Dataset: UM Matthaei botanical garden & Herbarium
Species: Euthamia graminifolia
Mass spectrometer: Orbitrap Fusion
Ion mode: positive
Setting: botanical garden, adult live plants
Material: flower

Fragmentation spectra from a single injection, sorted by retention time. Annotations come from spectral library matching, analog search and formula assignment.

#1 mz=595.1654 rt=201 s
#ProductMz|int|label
325.0706|691|C18H13O6+
337.0701|311|C19H13O6+
355.0808|318|C19H15O7+
379.0813|677|
409.0918|678|
421.0899|331|
427.1028|514|C22H19O9+
439.1028|426|
457.1133|1000|C23H21O10+
481.1124|311|C25H21O10+
-> Level 2: Vicenin 2 | C27H30O15 | [M+H]+ | O=c1cc(-c2ccc(O)cc2)oc2c(C3OC(CO)C(O)C(O)C3O)c(O)c(C3OC(CO)C(O)C(O)C3O)c(O)c12

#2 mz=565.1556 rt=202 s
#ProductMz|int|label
188.0707|529|
325.0705|383|C18H13O6+
379.0812|774|
391.0810|547|
397.0922|288|C21H17O8+
409.0919|1000|
427.1027|881|C22H19O9+
481.1130|434|C25H21O10+ loss of CH8O4
511.1238|545|C26H23O11+ loss of 3 H2O
529.1353|313|C26H25O12+ loss of 2 H2O
-> [M+H]+, C26H28O14, O=c1cc(-c2ccc(O)cc2)oc2c(C3OC(CO)C(O)C(O)C3O)c(O)c(C3OCC(O)C(O)C3O)c(O)c12, Isoschaftoside [level 2] Alternative with the same formula: Schaftoside (O=c1cc(-c2ccc(O)cc2)oc2c(C3OCC(O)C(O)C3O)c(O)c(C3OC(CO)C(O)C(O)C3O)c(O)c12). (Phenylpropanoids and polyketides / Flavonoids)

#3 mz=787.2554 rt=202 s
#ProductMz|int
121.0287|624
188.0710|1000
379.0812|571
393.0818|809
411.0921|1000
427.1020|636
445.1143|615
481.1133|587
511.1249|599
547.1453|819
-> No confident match or formula.

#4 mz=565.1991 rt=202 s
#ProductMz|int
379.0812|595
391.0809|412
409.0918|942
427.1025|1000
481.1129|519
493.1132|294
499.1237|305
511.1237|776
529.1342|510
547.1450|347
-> Unassigned.

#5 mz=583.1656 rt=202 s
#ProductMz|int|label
121.0287|1000|C7H5O2+
163.0391|383|C9H7O3+
291.0503|351|C14H11O7+
309.0607|384|C14H13O8+
315.0497|329|C16H11O7+
363.0711|398|C17H15O9+
375.0717|316|C18H15O9+
379.0814|434|
393.0818|646|C18H17O10+
411.0925|461|C18H19O11+
-> C26H31O15+; most likely C26H30O15 as [M+H]+. No structure assigned.
Ranked candidates for C26H30O15 [M+H]+: O=C(CC(=O)c1c(O)c(C2OCC(O)C(O)C2O)c(O)c(C2OC(CO)C(O)C(O)C2O)c1O)c1ccc(O)cc1: 13% | something else: 87%

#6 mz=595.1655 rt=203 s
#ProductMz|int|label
325.0711|738|C18H13O6+
337.0703|413|C19H13O6+
355.0816|354|C19H15O7+
379.0817|763|
409.0919|664|
421.0927|423|
427.1030|571|C22H19O9+
439.1020|504|
457.1128|1000|C23H21O10+
481.1140|427|C25H21O10+
-> Neutral formula C27H30O15 ([M+H]+); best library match Vicenin 2, SMILES O=c1cc(-c2ccc(O)cc2)oc2c(C3OC(CO)C(O)C(O)C3O)c(O)c(C3OC(CO)C(O)C(O)C3O)c(O)c12. Class: Phenylpropanoids and polyketides > Flavonoids.

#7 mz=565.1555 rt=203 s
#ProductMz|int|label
325.0707|413|C18H13O6+
349.0695|321|
379.0814|840|
391.0810|604|
397.0918|337|C21H17O8+
409.0920|1000|
427.1026|995|C22H19O9+
481.1132|429|C25H21O10+ loss of CH8O4
511.1238|584|C26H23O11+ loss of 3 H2O
529.1340|331|C26H25O12+ loss of 2 H2O
-> Isoschaftoside, C26H28O14, [M+H]+, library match (level 2). SMILES O=c1cc(-c2ccc(O)cc2)oc2c(C3OC(CO)C(O)C(O)C3O)c(O)c(C3OCC(O)C(O)C3O)c(O)c12 Ambiguous: Schaftoside (O=c1cc(-c2ccc(O)cc2)oc2c(C3OCC(O)C(O)C3O)c(O)c(C3OC(CO)C(O)C(O)C3O)c(O)c12) fits too.

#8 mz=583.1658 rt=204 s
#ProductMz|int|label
121.0287|1000|C7H5O2+
163.0391|450|C9H7O3+
291.0503|341|C14H11O7+
309.0604|357|C14H13O8+
315.0503|356|C16H11O7+
363.0710|386|C17H15O9+
375.0710|344|C18H15O9+
379.0813|349|
393.0820|573|C18H17O10+
411.0923|483|C18H19O11+
-> C26H31O15+; most likely C26H30O15 as [M+H]+. No structure assigned.
Ranked candidates for C26H30O15 [M+H]+: O=C(CC(=O)c1c(O)c(C2OCC(O)C(O)C2O)c(O)c(C2OC(CO)C(O)C(O)C2O)c1O)c1ccc(O)cc1: 13% | something else: 87%

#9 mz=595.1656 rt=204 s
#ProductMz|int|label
325.0708|633|C18H13O6+
337.0701|368|C19H13O6+
355.0808|334|C19H15O7+
379.0812|750|
391.0822|354|
409.0916|609|
427.1026|613|C22H19O9+
439.1029|471|
457.1133|1000|C23H21O10+
481.1132|364|C25H21O10+
-> Vicenin 2, C27H30O15, [M+H]+, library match (level 2). SMILES O=c1cc(-c2ccc(O)cc2)oc2c(C3OC(CO)C(O)C(O)C3O)c(O)c(C3OC(CO)C(O)C(O)C3O)c(O)c12. Compound class: Flavonoids.

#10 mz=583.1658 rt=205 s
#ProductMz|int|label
121.0287|1000|C7H5O2+
163.0391|445|C9H7O3+
291.0501|334|C14H11O7+
309.0609|381|C14H13O8+
315.0497|372|C16H11O7+
363.0710|415|C17H15O9+
375.0714|350|C18H15O9+
379.0815|390|
393.0816|660|C18H17O10+
411.0926|447|C18H19O11+
-> C26H31O15+; most likely C26H30O15 as [M+H]+. No structure assigned.
Ranked candidates for C26H30O15 [M+H]+: O=C(CC(=O)c1c(O)c(C2OCC(O)C(O)C2O)c(O)c(C2OC(CO)C(O)C(O)C2O)c1O)c1ccc(O)cc1: 13% | something else: 87%

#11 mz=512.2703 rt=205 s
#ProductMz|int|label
85.0290|122|C4H5O2+
93.0704|233|C7H9+
95.0859|44|C7H11+
109.1016|278|C8H13+
127.0394|66|C6H7O3+
135.1170|621|C10H15+
145.0497|172|C6H9O4+
153.1275|1000|C10H17O+
163.0602|66|C6H11O5+
297.1698|206|
-> C22H42NO12+; most likely C22H38O12 as [M+NH4]+. No structure assigned. Likely class: Prenol lipids.

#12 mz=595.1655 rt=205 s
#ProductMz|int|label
325.0706|787|C18H13O6+
337.0703|367|C19H13O6+
355.0815|395|C19H15O7+
379.0813|732|
409.0920|683|
421.0918|397|
427.1028|597|C22H19O9+
439.1027|502|
457.1134|1000|C23H21O10+
481.1139|354|C25H21O10+
-> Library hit: Vicenin 2; C27H30O15; [M+H]+; O=c1cc(-c2ccc(O)cc2)oc2c(C3OC(CO)C(O)C(O)C3O)c(O)c(C3OC(CO)C(O)C(O)C3O)c(O)c12.

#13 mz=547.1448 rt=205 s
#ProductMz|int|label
121.0286|1000|C7H5O2+
333.0613|710|C16H13O8+
363.0710|699|C17H15O9+
379.0808|910|C21H15O7+
393.0818|966|C18H17O10+
411.0926|749|C18H19O11+
427.1028|575|C22H19O9+
433.0927|634|C24H17O8+
481.1143|708|C25H21O10+ loss of CH6O3
511.1230|602|C26H23O11+ loss of 2 H2O
-> Ion formula C26H27O13+; adduct and structure open.

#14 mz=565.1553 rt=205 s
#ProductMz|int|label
325.0705|389|C18H13O6+
349.0696|316|
379.0814|821|
391.0811|556|
397.0919|306|C21H17O8+
409.0920|1000|
427.1028|861|C22H19O9+
481.1130|394|C25H21O10+ loss of CH8O4
511.1241|581|C26H23O11+ loss of 3 H2O
529.1343|310|C26H25O12+ loss of 2 H2O
-> Putatively Isoschaftoside (C26H28O14, [M+H]+): c1cc(-c2cc(=O)c3c(O)c(C4OCC(O)C(O)C4O)c(O)c(C4OC(CO)C(O)C(O)C4O)c3o2)ccc1O Ambiguous: Schaftoside (O=c1cc(-c2ccc(O)cc2)oc2c(C3OCC(O)C(O)C3O)c(O)c(C3OC(CO)C(O)C(O)C3O)c(O)c12) fits too. Class: Flavonoids.

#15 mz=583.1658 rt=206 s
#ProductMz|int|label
121.0287|1000|C7H5O2+
163.0391|463|C9H7O3+
309.0608|395|C14H13O8+
315.0499|375|C16H11O7+
363.0708|431|C17H15O9+
375.0711|437|C18H15O9+
379.0812|450|
393.0815|704|C18H17O10+
409.0919|355|
411.0925|504|C18H19O11+
-> C26H31O15+; most likely C26H30O15 as [M+H]+. No structure assigned.
Ranked candidates for C26H30O15 [M+H]+: O=C(CC(=O)c1c(O)c(C2OCC(O)C(O)C2O)c(O)c(C2OC(CO)C(O)C(O)C2O)c1O)c1ccc(O)cc1: 13% | something else: 87%

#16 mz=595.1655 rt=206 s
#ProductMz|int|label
325.0704|714|C18H13O6+
337.0706|360|C19H13O6+
355.0809|328|C19H15O7+
379.0813|788|
409.0918|650|
421.0920|397|
427.1032|674|C22H19O9+
439.1025|486|
457.1133|1000|C23H21O10+
481.1128|421|C25H21O10+
-> Vicenin 2, C27H30O15, [M+H]+, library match (level 2). SMILES O=c1cc(-c2ccc(O)cc2)oc2c(C3OC(CO)C(O)C(O)C3O)c(O)c(C3OC(CO)C(O)C(O)C3O)c(O)c12

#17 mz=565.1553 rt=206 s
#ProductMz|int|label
325.0705|441|C18H13O6+
379.0811|825|
391.0812|590|
397.0918|333|C21H17O8+
409.0919|1000|
427.1025|891|C22H19O9+
433.0918|264|C24H17O8+
481.1130|409|C25H21O10+ loss of CH8O4
511.1241|531|C26H23O11+ loss of 3 H2O
529.1352|297|C26H25O12+ loss of 2 H2O
-> C26H28O14, seen as [M+H]+. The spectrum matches Isoschaftoside, Oc1c(C2OCC(O)C(O)C2O)c(O)c(C2OC(CO)C(O)C(O)C2O)c2oc(-c3ccc(O)cc3)cc(=O)c12 (MSI level 2). Could also be Schaftoside (O=c1cc(-c2ccc(O)cc2)oc2c(C3OCC(O)C(O)C3O)c(O)c(C3OC(CO)C(O)C(O)C3O)c(O)c12).

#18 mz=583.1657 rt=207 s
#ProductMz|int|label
121.0287|1000|C7H5O2+
163.0390|437|C9H7O3+
291.0501|321|C14H11O7+
309.0607|372|C14H13O8+
363.0709|414|C17H15O9+
375.0711|364|C18H15O9+
379.0813|390|
393.0817|679|C18H17O10+
409.0914|316|
411.0919|445|C18H19O11+
-> C26H31O15+; most likely C26H30O15 as [M+H]+. No structure assigned.
Ranked candidates for C26H30O15 [M+H]+: O=C(CC(=O)c1c(O)c(C2OCC(O)C(O)C2O)c(O)c(C2OC(CO)C(O)C(O)C2O)c1O)c1ccc(O)cc1: 13% | something else: 87%

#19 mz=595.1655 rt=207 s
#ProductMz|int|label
325.0708|697|C18H13O6+
337.0700|358|C19H13O6+
355.0811|318|C19H15O7+
379.0813|792|
409.0918|671|
421.0920|475|
427.1028|545|C22H19O9+
439.1026|477|
457.1133|1000|C23H21O10+
481.1132|382|C25H21O10+
-> Neutral formula C27H30O15 ([M+H]+); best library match Vicenin 2, SMILES O=c1cc(-c2ccc(O)cc2)oc2c(C3OC(CO)C(O)C(O)C3O)c(O)c(C3OC(CO)C(O)C(O)C3O)c(O)c12. Compound class: Flavonoids.

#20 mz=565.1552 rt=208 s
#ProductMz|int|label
325.0707|408|C18H13O6+
349.0699|296|
379.0813|851|
391.0809|583|
397.0921|337|C21H17O8+
409.0918|1000|
427.1026|946|C22H19O9+
481.1129|454|C25H21O10+ loss of CH8O4
511.1242|608|C26H23O11+ loss of 3 H2O
529.1342|347|C26H25O12+ loss of 2 H2O
-> [M+H]+ of Isoschaftoside (C26H28O14); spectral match. O=c1cc(-c2ccc(O)cc2)oc2c(C3OC(CO)C(O)C(O)C3O)c(O)c(C3OCC(O)C(O)C3O)c(O)c12 The isomer Schaftoside (O=c1cc(-c2ccc(O)cc2)oc2c(C3OCC(O)C(O)C3O)c(O)c(C3OC(CO)C(O)C(O)C3O)c(O)c12) fits about as well. (Phenylpropanoids and polyketides > Flavonoids)

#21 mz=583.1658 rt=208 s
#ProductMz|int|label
121.0287|1000|C7H5O2+
163.0389|443|C9H7O3+
291.0500|337|C14H11O7+
309.0610|406|C14H13O8+
315.0501|360|C16H11O7+
363.0708|414|C17H15O9+
375.0716|393|C18H15O9+
379.0813|410|
393.0814|569|C18H17O10+
411.0925|447|C18H19O11+
-> C26H31O15+; most likely C26H30O15 as [M+H]+. No structure assigned.
Ranked candidates for C26H30O15 [M+H]+: O=C(CC(=O)c1c(O)c(C2OCC(O)C(O)C2O)c(O)c(C2OC(CO)C(O)C(O)C2O)c1O)c1ccc(O)cc1: 13% | something else: 87%

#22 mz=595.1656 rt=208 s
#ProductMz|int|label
325.0707|730|C18H13O6+
337.0706|379|C19H13O6+
355.0813|407|C19H15O7+
379.0815|757|
409.0919|653|
421.0918|401|
427.1031|630|C22H19O9+
439.1026|459|
457.1131|1000|C23H21O10+
481.1130|346|C25H21O10+
-> [M+H]+, C27H30O15, O=c1cc(-c2ccc(O)cc2)oc2c(C3OC(CO)C(O)C(O)C3O)c(O)c(C3OC(CO)C(O)C(O)C3O)c(O)c12, Vicenin 2 [level 2]

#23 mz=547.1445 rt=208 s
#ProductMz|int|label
121.0287|995|C7H5O2+
333.0601|578|C16H13O8+
363.0706|675|C17H15O9+
379.0818|1000|C21H15O7+
393.0813|884|C18H17O10+
409.0920|579|C22H17O8+
411.0921|762|C18H19O11+
427.1022|639|C22H19O9+
481.1126|576|C25H21O10+ loss of CH6O3
511.1233|668|C26H23O11+ loss of 2 H2O
-> Ion formula C26H27O13+; adduct and structure open.

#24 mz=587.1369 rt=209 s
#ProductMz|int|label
334.8288|86|
467.0959|171|C22H20NaO10+
479.0968|162|
497.1041|143|C23H22NaO11+ loss of C3H6O3
509.1064|133|C24H22NaO11+ loss of C2H6O3
527.1139|99|
533.1080|99|
551.1170|341|
569.1263|1000|C26H26NaO13+ loss of H2O
587.1357|960|precursor
-> Ion formula C26H28NaO14+; adduct and structure open. Likely class: Flavonoids.

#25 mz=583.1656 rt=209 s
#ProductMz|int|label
121.0287|1000|C7H5O2+
163.0391|415|C9H7O3+
309.0612|425|C14H13O8+
345.0605|337|C17H13O8+
363.0710|410|C17H15O9+
375.0712|334|C18H15O9+
379.0817|368|
393.0818|633|C18H17O10+
409.0916|357|
411.0923|479|C18H19O11+
-> C26H31O15+; most likely C26H30O15 as [M+H]+. No structure assigned.
Ranked candidates for C26H30O15 [M+H]+: O=C(CC(=O)c1c(O)c(C2OCC(O)C(O)C2O)c(O)c(C2OC(CO)C(O)C(O)C2O)c1O)c1ccc(O)cc1: 13% | something else: 87%

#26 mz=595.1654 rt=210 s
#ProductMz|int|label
325.0706|757|C18H13O6+
337.0704|423|C19H13O6+
355.0809|383|C19H15O7+
379.0812|832|
409.0918|710|
421.0922|471|
427.1024|661|C22H19O9+
439.1026|515|
457.1131|1000|C23H21O10+
481.1128|412|C25H21O10+
-> [M+H]+ of Vicenin 2 (C27H30O15); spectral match. O=c1cc(-c2ccc(O)cc2)oc2c(C3OC(CO)C(O)C(O)C3O)c(O)c(C3OC(CO)C(O)C(O)C3O)c(O)c12 Regioisomers cannot be ruled out by MS2. Compound class: Flavonoids.

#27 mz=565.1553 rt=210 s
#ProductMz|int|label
325.0705|397|C18H13O6+
349.0697|273|
379.0812|740|
391.0811|567|
397.0921|308|C21H17O8+
409.0919|1000|
427.1024|955|C22H19O9+
481.1130|370|C25H21O10+ loss of CH8O4
511.1237|564|C26H23O11+ loss of 3 H2O
529.1342|324|C26H25O12+ loss of 2 H2O
-> Neutral formula C26H28O14 ([M+H]+); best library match Isoschaftoside, SMILES O=c1cc(-c2ccc(O)cc2)oc2c(C3OC(CO)C(O)C(O)C3O)c(O)c(C3OCC(O)C(O)C3O)c(O)c12. No standard was run, so an isomer is possible.

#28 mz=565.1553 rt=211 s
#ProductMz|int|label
325.0707|372|C18H13O6+
379.0815|721|
391.0813|528|
397.0917|315|C21H17O8+
409.0921|1000|
427.1028|824|C22H19O9+
481.1131|393|C25H21O10+ loss of CH8O4
493.1131|288|C26H21O10+ loss of H8O4
511.1243|491|C26H23O11+ loss of 3 H2O
529.1349|289|C26H25O12+ loss of 2 H2O
-> C26H28O14, seen as [M+H]+. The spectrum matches Isoschaftoside, c12c(O)c(C3OCC(O)C(O)C3O)c(O)c(C3OC(CO)C(O)C(O)C3O)c1oc(-c1ccc(O)cc1)cc2=O (MSI level 2). Could also be Schaftoside (O=c1cc(-c2ccc(O)cc2)oc2c(C3OCC(O)C(O)C3O)c(O)c(C3OC(CO)C(O)C(O)C3O)c(O)c12). (Flavonoids)

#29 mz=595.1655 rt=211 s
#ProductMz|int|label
325.0707|763|C18H13O6+
337.0702|423|C19H13O6+
355.0812|423|C19H15O7+
379.0814|864|
409.0920|701|
421.0920|473|
427.1031|654|C22H19O9+
439.1028|531|
457.1133|1000|C23H21O10+
481.1133|365|C25H21O10+
-> [M+H]+, C27H30O15, O=c1cc(-c2ccc(O)cc2)oc2c(C3OC(CO)C(O)C(O)C3O)c(O)c(C3OC(CO)C(O)C(O)C3O)c(O)c12, Vicenin 2 [level 2]

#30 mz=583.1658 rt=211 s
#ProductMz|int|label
121.0287|1000|C7H5O2+
163.0391|425|C9H7O3+
291.0501|325|C14H11O7+
309.0607|402|C14H13O8+
363.0709|427|C17H15O9+
375.0710|411|C18H15O9+
379.0812|360|
393.0818|618|C18H17O10+
409.0923|358|
411.0923|396|C18H19O11+
-> C26H31O15+; most likely C26H30O15 as [M+H]+. No structure assigned.
Ranked candidates for C26H30O15 [M+H]+: O=C(CC(=O)c1c(O)c(C2OCC(O)C(O)C2O)c(O)c(C2OC(CO)C(O)C(O)C2O)c1O)c1ccc(O)cc1: 13% | something else: 87%

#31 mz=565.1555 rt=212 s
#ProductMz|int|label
325.0708|441|C18H13O6+
349.0703|297|
379.0814|800|
391.0814|521|
397.0919|358|C21H17O8+
409.0920|1000|
427.1029|938|C22H19O9+
481.1136|426|C25H21O10+ loss of CH8O4
511.1244|569|C26H23O11+ loss of 3 H2O
529.1343|328|C26H25O12+ loss of 2 H2O
-> Isoschaftoside, C26H28O14, [M+H]+, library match (level 2). SMILES O=c1cc(-c2ccc(O)cc2)oc2c(C3OC(CO)C(O)C(O)C3O)c(O)c(C3OCC(O)C(O)C3O)c(O)c12 Stereochemistry is not determined. Belongs to Phenylpropanoids and polyketides > Flavonoids.

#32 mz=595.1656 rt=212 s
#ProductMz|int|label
325.0710|736|C18H13O6+
337.0707|344|C19H13O6+
355.0813|354|C19H15O7+
379.0815|782|
409.0921|676|
421.0920|420|
427.1029|566|C22H19O9+
439.1030|488|
457.1133|1000|C23H21O10+
481.1135|376|C25H21O10+
-> Neutral formula C27H30O15 ([M+H]+); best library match Vicenin 2, SMILES O=c1cc(-c2ccc(O)cc2)oc2c(C3OC(CO)C(O)C(O)C3O)c(O)c(C3OC(CO)C(O)C(O)C3O)c(O)c12.

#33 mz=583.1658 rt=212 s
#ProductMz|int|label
121.0287|1000|C7H5O2+
163.0391|422|C9H7O3+
309.0609|386|C14H13O8+
315.0504|317|C16H11O7+
345.0606|342|C17H13O8+
363.0711|420|C17H15O9+
375.0710|343|C18H15O9+
379.0819|368|
393.0821|573|C18H17O10+
411.0926|437|C18H19O11+
-> C26H31O15+; most likely C26H30O15 as [M+H]+. No structure assigned.
Ranked candidates for C26H30O15 [M+H]+: O=C(CC(=O)c1c(O)c(C2OCC(O)C(O)C2O)c(O)c(C2OC(CO)C(O)C(O)C2O)c1O)c1ccc(O)cc1: 13% | something else: 87%

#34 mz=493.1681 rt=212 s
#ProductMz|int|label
121.0287|8|C7H5O2+
135.0552|22|
205.0474|165|C9H10NaO4+
224.8535|8|
249.0739|12|C11H14NaO5+
266.0764|103|C11H15NaO6+•
267.0837|20|C11H16NaO6+
374.0457|8|
442.6561|8|
493.1686|1000|precursor
-> C22H30NaO11+; most likely C22H30O11 as [M+Na]+. No structure assigned.
Ranked candidates for C22H30O11 [M+Na]+: COc1cc(C(O)C(CO)Oc2c(OC)cc(C(O)C(O)CO)cc2OC)cc(OC)c1O (in silico): 18% | something else: 82%

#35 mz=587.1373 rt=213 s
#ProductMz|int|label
449.0867|120|C24H17O9+
467.0957|131|C22H20NaO10+
479.0921|196|
497.1049|222|C23H22NaO11+ loss of C3H6O3
509.1080|113|
527.1179|113|C24H24NaO12+ loss of C2H4O2
533.1061|135|
551.1166|314|
569.1273|1000|C26H26NaO13+ loss of H2O
587.1375|932|precursor
-> Formula C26H28O14, ion [M+Na]+. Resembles Schaftoside (O=c1cc(-c2ccc(O)cc2)oc2c(C3OCC(O)C(O)C3O)c(O)c(C3OC(CO)C(O)C(O)C3O)c(O)c12) but not peak for peak; possibly an isomer. Ambiguous: Isoschaftoside (O=c1cc(-c2ccc(O)cc2)oc2c(C3OC(CO)C(O)C(O)C3O)c(O)c(C3OCC(O)C(O)C3O)c(O)c12) fits too. Belongs to Phenylpropanoids and polyketides > Flavonoids.

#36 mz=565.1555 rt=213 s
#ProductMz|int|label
325.0705|369|C18H13O6+
349.0705|270|
379.0816|777|
391.0811|497|
397.0923|314|C21H17O8+
409.0920|1000|
427.1029|875|C22H19O9+
481.1135|350|C25H21O10+ loss of CH8O4
511.1241|507|C26H23O11+ loss of 3 H2O
529.1344|312|C26H25O12+ loss of 2 H2O
-> [M+H]+ of Isoschaftoside (C26H28O14); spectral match. O=c1cc(-c2ccc(O)cc2)oc2c(C3OC(CO)C(O)C(O)C3O)c(O)c(C3OCC(O)C(O)C3O)c(O)c12. Class: Phenylpropanoids and polyketides > Flavonoids.

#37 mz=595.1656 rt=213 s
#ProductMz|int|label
325.0707|691|C18H13O6+
337.0705|394|C19H13O6+
355.0815|336|C19H15O7+
379.0813|757|
409.0920|648|
421.0918|438|
427.1028|612|C22H19O9+
439.1029|480|
457.1133|1000|C23H21O10+
481.1134|369|C25H21O10+
-> [M+H]+, C27H30O15, C1(c2c(O)c(C3OC(CO)C(O)C(O)C3O)c3oc(-c4ccc(O)cc4)cc(=O)c3c2O)OC(CO)C(O)C(O)C1O, Vicenin 2 [level 2]

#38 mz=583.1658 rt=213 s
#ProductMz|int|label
121.0288|1000|C7H5O2+
163.0392|441|C9H7O3+
291.0500|315|C14H11O7+
309.0610|365|C14H13O8+
315.0500|265|C16H11O7+
363.0708|348|C17H15O9+
375.0720|299|C18H15O9+
379.0815|401|
393.0817|601|C18H17O10+
411.0922|427|C18H19O11+
-> C26H31O15+; most likely C26H30O15 as [M+H]+. No structure assigned.
Ranked candidates for C26H30O15 [M+H]+: O=C(CC(=O)c1c(O)c(C2OCC(O)C(O)C2O)c(O)c(C2OC(CO)C(O)C(O)C2O)c1O)c1ccc(O)cc1: 13% | something else: 87%
